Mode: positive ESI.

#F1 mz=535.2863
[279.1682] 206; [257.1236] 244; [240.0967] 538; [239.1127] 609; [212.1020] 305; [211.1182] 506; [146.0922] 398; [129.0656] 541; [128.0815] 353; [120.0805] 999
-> Ion C25H39N6O7+, likely [M+H]+ of C25H38N6O7; structure open. Likely class: Polypeptides. Observed at 212 s.
Fragment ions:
- 120.0805 C8H10N+
- 128.0815 C5H10N3O+
- 129.0656 C5H9N2O2+
- 146.0922 C5H12N3O2+
- 212.1020 C9H14N3O3+
- 240.0967 C10H14N3O4+
- 257.1236 C10H17N4O4+
Ranked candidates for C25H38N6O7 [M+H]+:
- CCC(C)C(NC(=O)C(Cc1ccccc1)NC(=O)C(CCC(N)=O)NC(=O)C(N)CCC(N)=O)C(=O)O (in silico) 7%
- CC(C)CC(NC(=O)C(Cc1ccccc1)NC(=O)C(CCC(N)=O)NC(=O)C(N)CCC(N)=O)C(=O)O (in silico) 7%
- not listed 86%

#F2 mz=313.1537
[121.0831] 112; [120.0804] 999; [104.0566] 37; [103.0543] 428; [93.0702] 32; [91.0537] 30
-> [M+H]+ of C18H20N2O3: Phe-Phe, NC(Cc1ccccc1)C(=O)NC(Cc1ccccc1)C(=O)O, or an isomer much like it. Likely class: Carboxylic acids and derivatives. Observed at 214 s.
Fragment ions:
- 103.0543 C8H7+
- 120.0804 C8H10N+
Ranked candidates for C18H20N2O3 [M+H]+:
- Phe-Phe, NC(Cc1ccccc1)C(=O)NC(Cc1ccccc1)C(=O)O 95%
- not listed 5%

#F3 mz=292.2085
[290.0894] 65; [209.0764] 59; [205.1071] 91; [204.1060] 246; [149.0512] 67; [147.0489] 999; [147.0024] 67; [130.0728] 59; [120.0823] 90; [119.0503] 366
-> Unknown. Observed at 221 s.

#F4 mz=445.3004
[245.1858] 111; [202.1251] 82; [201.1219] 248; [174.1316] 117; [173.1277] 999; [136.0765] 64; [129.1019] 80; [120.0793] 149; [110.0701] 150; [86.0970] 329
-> Ion C21H41N4O6+, likely [M+H]+ of C21H40N4O6; structure open. Observed at 227 s.
Fragment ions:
- 86.0970 C5H12N+
- 110.0701 C5H8N3+
- 120.0793 C8H10N+
- 129.1019 C6H13N2O+
- 136.0765 C8H10NO+
- 173.1277 C8H17N2O2+
- 201.1219 C9H17N2O3+
- 245.1858 C12H25N2O3+

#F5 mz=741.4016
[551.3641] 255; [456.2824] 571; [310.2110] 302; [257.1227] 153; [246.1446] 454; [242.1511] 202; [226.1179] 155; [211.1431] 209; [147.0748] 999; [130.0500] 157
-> Formula only (level 4): C41H50F2N8O3, [M+H]+. Observed at 229 s.
Fragment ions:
- 130.0500 C5H8NO3+
- 226.1179 C10H16N3O3+
- 246.1446 C11H16N7+
- 310.2110 C16H28N3O3+

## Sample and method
Organism or sample type: Mus musculus
Mass spectrometer: maXis
Extract: methanol-water (7:3)
Method: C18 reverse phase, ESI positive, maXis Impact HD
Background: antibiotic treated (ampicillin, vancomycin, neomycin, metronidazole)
Health: healthy
Treatment: vehicle gavage
Material: stomach
Title: Antibiotic Mice All Tissue
Accession: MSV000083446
